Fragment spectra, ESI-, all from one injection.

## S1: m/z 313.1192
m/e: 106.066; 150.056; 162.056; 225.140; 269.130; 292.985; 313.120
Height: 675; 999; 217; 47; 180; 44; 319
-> Best ion formula, uncertain: C17H17N2O4-. (p = 0.88).
Peak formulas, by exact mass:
- 313.120 = C17H17N2O4- (precursor)
- 269.130 = C16H17N2O2- (CO2 lost)
- 225.140 = C15H17N2- (C2O4 lost)
- 162.056 = C9H8NO2-
- 150.056 = C8H8NO2-
- 106.066 = C7H8N-

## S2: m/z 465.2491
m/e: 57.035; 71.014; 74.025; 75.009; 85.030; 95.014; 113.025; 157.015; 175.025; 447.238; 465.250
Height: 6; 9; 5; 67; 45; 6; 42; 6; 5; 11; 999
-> [M-H]-, C25H38O8, CC12CCC3C(CCC4CC(OC5OC(C(=O)O)C(O)C(O)C5O)CCC43C)C1CCC2=O, Androsterone glucuronide [level 2] Isomers are not excluded. Class: Lipids and lipid-like molecules > Steroids and steroid derivatives. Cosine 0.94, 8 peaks.
Peak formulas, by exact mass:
- 465.250 = C25H37O8- (precursor)
- 447.238 = C25H35O7- (H2O lost)
- 175.025 = C6H7O6-
- 157.015 = C6H5O5-
- 113.025 = C5H5O3-
- 95.014 = C5H3O2-
- 85.030 = C4H5O2-
- 75.009 = C2H3O3-
- 71.014 = C3H3O2-

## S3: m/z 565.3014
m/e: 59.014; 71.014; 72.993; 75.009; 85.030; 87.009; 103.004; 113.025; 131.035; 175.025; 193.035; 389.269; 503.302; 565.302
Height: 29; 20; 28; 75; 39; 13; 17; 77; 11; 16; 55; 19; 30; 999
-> The ion is C30H45O10-. Likely class: Steroids and steroid derivatives. (p = 0.95).
Peak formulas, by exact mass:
- 565.302 = C30H45O10- (precursor)
- 503.302 = C29H43O7- (CH2O3 lost)
- 389.269 = C24H37O4-
- 193.035 = C6H9O7-
- 175.025 = C6H7O6-
- 131.035 = C5H7O4-
- 113.025 = C5H5O3-
- 103.004 = C3H3O4-
- 87.009 = C3H3O3-
- 85.030 = C4H5O2-
- 75.009 = C2H3O3-
- 72.993 = C2HO3-
- 71.014 = C3H3O2-
- 59.014 = C2H3O2-

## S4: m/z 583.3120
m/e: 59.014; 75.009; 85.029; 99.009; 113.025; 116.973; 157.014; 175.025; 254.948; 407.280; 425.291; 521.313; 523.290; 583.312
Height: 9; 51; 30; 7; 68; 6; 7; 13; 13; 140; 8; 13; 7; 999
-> The ion is C30H47O11-. Likely class: Steroids and steroid derivatives. (p = 1.00).
Peak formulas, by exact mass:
- 583.312 = C30H47O11- (precursor)
- 523.290 = C28H43O9- (C2H4O2 lost)
- 521.313 = C29H45O8- (CH2O3 lost)
- 425.291 = C24H41O6-
- 407.280 = C24H39O5-
- 175.025 = C6H7O6-
- 157.014 = C6H5O5-
- 113.025 = C5H5O3-
- 99.009 = C4H3O3-
- 85.029 = C4H5O2-
- 75.009 = C2H3O3-
- 59.014 = C2H3O2-

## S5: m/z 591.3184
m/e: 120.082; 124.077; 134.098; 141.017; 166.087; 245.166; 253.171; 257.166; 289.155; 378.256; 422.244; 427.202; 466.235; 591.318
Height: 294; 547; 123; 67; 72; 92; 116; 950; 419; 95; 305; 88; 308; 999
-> C33H43N4O6-; most likely C33H44N4O6 as [M-H]-. No structure assigned. Likely class: Tetrapyrroles and derivatives. (p = 0.97).
Chance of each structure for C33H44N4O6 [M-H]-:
- Urobilinogen, CCC1=C(C)C(Cc2[nH]c(Cc3[nH]c(CC4NC(=O)C(C)=C4CC)c(C)c3CCC(=O)O)c(CCC(=O)O)c2C)NC1=O, p=43%
- CCC1=C(C)C(Cc2[nH]c(Cc3[nH]c(CC4NC(=O)C(CC)=C4C)c(C)c3CCC(=O)O)c(CCC(=O)O)c2C)NC1=O, p=6%
- none of these, p=51%
Peak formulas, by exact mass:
- 591.318 = C33H43N4O6- (precursor)
- 466.235 = C26H32N3O5-
- 427.202 = C27H27N2O3-
- 422.244 = C25H32N3O3-
- 378.256 = C24H32N3O-
- 289.155 = C16H21N2O3-
- 257.166 = C16H21N2O-
- 253.171 = C17H21N2-
- 245.166 = C15H21N2O-
- 166.087 = C9H12NO2-
- 134.098 = C9H12N-
- 124.077 = C7H10NO-
- 120.082 = C8H10N-

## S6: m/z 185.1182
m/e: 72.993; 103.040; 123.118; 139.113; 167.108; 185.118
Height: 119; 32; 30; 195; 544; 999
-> The ion is C10H17O3-. (p = 1.00).
Peak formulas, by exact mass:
- 185.118 = C10H17O3- (precursor)
- 167.108 = C10H15O2- (H2O lost)
- 139.113 = C9H15O- (CH2O2 lost)
- 123.118 = C9H15- (CH2O3 lost)
- 103.040 = C4H7O3- (C6H10 lost)
- 72.993 = C2HO3-

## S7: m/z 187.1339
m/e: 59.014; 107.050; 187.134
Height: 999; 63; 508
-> The ion is C10H19O3-. (p = 0.99).
Peak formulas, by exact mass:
- 187.134 = C10H19O3- (precursor)
- 107.050 = C7H7O- (C3H12O2 lost)
- 59.014 = C2H3O2-

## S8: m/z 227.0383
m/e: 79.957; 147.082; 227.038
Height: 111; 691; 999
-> C10H11O4S-; most likely C10H12O4S as [M-H]-. No structure assigned. Likely class: Organic sulfuric acids and derivatives. (p = 1.00).
Peak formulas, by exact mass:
- 227.038 = C10H11O4S- (precursor)
- 147.082 = C10H11O- (SO3 lost)

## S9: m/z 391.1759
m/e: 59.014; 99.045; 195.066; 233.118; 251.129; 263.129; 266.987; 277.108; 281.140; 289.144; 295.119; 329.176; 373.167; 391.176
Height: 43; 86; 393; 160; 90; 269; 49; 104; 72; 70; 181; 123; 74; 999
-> C21H27O7-; most likely C21H28O7 as [M-H]-. No structure assigned. Likely class: Prenol lipids. (p = 0.97).
Peak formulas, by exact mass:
- 391.176 = C21H27O7- (precursor)
- 373.167 = C21H25O6- (H2O lost)
- 329.176 = C20H25O4- (CH2O3 lost)
- 295.119 = C15H19O6- (C6H8O lost)
- 289.144 = C17H21O4-
- 281.140 = C15H21O5-
- 277.108 = C15H17O5-
- 263.129 = C15H19O4-
- 251.129 = C14H19O4-
- 233.118 = C14H17O3-
- 195.066 = C10H11O4-
- 99.045 = C5H7O2-
- 59.014 = C2H3O2-

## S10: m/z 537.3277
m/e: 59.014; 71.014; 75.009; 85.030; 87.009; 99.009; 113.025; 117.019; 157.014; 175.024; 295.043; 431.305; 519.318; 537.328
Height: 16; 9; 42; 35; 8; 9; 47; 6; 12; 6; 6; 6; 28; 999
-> C26H49O11-; most likely C26H50O11 as [M-H]-. No structure assigned. (p = 0.96).
Peak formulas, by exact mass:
- 537.328 = C26H49O11- (precursor)
- 519.318 = C26H47O10- (H2O lost)
- 175.024 = C6H7O6-
- 157.014 = C6H5O5-
- 117.019 = C4H5O4-
- 113.025 = C5H5O3-
- 99.009 = C4H3O3-
- 87.009 = C3H3O3-
- 85.030 = C4H5O2-
- 75.009 = C2H3O3-
- 71.014 = C3H3O2-
- 59.014 = C2H3O2-

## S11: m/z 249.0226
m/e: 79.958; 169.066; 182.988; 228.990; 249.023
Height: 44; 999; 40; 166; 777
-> C12H9O4S-; most likely C12H10O4S as [M-H]-. No structure assigned. (p = 0.98).
Chance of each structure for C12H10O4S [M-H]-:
- (4-phenylphenyl) hydrogen sulfate, O=S(=O)(O)Oc1ccc(-c2ccccc2)cc1, p=35%
- (3-phenylphenyl) hydrogen sulfate, O=S(=O)(O)Oc1cccc(-c2ccccc2)c1, p=9%
- none of these, p=56%
Peak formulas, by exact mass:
- 249.023 = C12H9O4S- (precursor)
- 169.066 = C12H9O- (SO3 lost)

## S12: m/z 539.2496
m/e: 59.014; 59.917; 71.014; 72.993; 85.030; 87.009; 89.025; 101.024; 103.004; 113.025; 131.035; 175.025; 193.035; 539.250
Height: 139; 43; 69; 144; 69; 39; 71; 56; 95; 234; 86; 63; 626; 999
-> C27H39O11-; most likely C27H40O11 as [M-H]-. No structure assigned. (p = 0.92).
Peak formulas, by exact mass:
- 539.250 = C27H39O11- (precursor)
- 193.035 = C6H9O7-
- 175.025 = C6H7O6-
- 131.035 = C5H7O4-
- 113.025 = C5H5O3-
- 103.004 = C3H3O4-
- 101.024 = C4H5O3-
- 89.025 = C3H5O3-
- 87.009 = C3H3O3-
- 85.030 = C4H5O2-
- 72.993 = C2HO3-
- 71.014 = C3H3O2-
- 59.014 = C2H3O2-

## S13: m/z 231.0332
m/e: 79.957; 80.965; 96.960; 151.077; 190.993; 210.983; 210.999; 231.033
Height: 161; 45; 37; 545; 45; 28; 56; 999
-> C9H11O5S-; most likely C9H12O5S as [M-H]-. No structure assigned. Likely class: Organic sulfuric acids and derivatives. (p = 0.97).
Peak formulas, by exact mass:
- 231.033 = C9H11O5S- (precursor)
- 151.077 = C9H11O2- (SO3 lost)
- 96.960 = HO4S-
- 80.965 = HO3S-

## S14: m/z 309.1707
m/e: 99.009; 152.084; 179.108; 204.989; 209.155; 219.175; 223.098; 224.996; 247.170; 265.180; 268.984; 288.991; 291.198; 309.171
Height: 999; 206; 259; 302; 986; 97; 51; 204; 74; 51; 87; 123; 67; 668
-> C17H25O5-; most likely C17H26O5 as [M-H]-. No structure assigned. (p = 0.91).
Peak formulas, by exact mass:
- 309.171 = C17H25O5- (precursor)
- 265.180 = C16H25O3- (CO2 lost)
- 247.170 = C16H23O2- (CH2O3 lost)
- 223.098 = C12H15O4- (C5H10O lost)
- 219.175 = C15H23O- (C2H2O4 lost)
- 209.155 = C13H21O2-
- 179.108 = C11H15O2-
- 152.084 = C9H12O2-•
- 99.009 = C4H3O3-

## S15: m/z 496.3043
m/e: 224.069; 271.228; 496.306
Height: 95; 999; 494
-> C23H47NO8P-; most likely C23H48NO8P as [M-H]-. No structure assigned. (p = 0.92).
Peak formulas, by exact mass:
- 496.306 = C23H47NO8P- (precursor)
- 271.228 = C16H31O3-
- 224.069 = C7H15NO5P-

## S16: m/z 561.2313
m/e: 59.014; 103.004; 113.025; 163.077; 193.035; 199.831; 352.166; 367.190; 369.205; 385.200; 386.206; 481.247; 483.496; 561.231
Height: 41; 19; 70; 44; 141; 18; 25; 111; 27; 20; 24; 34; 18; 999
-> The ion is C27H38NaO11-. This ion alone may not settle the call. (p = 0.91).
Peak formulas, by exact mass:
- 561.231 = C27H38NaO11- (precursor)
- 385.200 = C21H30NaO5-
- 369.205 = C21H30NaO4-
- 367.190 = C21H28NaO4-
- 352.166 = C20H25NaO4-•
- 193.035 = C6H9O7-
- 163.077 = C10H11O2-
- 113.025 = C5H5O3-
- 103.004 = C3H3O4-
- 59.014 = C2H3O2-

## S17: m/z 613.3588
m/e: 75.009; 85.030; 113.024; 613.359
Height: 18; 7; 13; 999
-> C32H53O11-; most likely C32H54O11 as [M-H]-. No structure assigned. Likely class: Steroids and steroid derivatives. (p = 0.95).
Peak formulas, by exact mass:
- 613.359 = C32H53O11- (precursor)
- 113.024 = C5H5O3-
- 85.030 = C4H5O2-
- 75.009 = C2H3O3-

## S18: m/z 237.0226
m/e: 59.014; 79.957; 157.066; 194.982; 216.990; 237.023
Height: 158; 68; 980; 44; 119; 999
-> C11H9O4S-; most likely C11H10O4S as [M-H]-. No structure assigned. (p = 0.86).
Chance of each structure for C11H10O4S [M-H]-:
- 4-hydroxy-3-methylnaphthalene-1-sulfonic acid, Cc1cc(S(=O)(=O)O)c2ccccc2c1O, p=20%
- 4-hydroxy-5-methylnaphthalene-1-sulfonic acid, Cc1cccc2c(S(=O)(=O)O)ccc(O)c12, p=9%
- 5-hydroxy-6-methylnaphthalene-1-sulfonic acid, Cc1ccc2c(S(=O)(=O)O)cccc2c1O, p=6%
- (2-methylnaphthalen-1-yl) hydrogen sulfate, Cc1ccc2ccccc2c1OS(=O)(=O)O, p=5%
- none of these, p=60%
Peak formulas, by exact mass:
- 237.023 = C11H9O4S- (precursor)
- 157.066 = C11H9O- (SO3 lost)
- 59.014 = C2H3O2-

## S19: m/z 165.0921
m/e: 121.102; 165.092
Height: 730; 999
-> C10H13O2-; most likely C10H14O2 as [M-H]-. No structure assigned. (p = 0.98).
Chance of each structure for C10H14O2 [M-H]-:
- Perillic acid, C=C(C)C1CC=C(C(=O)O)CC1, p=35%
- none of these, p=65%
Peak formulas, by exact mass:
- 165.092 = C10H13O2- (precursor)
- 121.102 = C9H13- (CO2 lost)

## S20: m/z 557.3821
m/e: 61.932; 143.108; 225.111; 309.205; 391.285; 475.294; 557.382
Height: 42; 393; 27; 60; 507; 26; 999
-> Unknown.
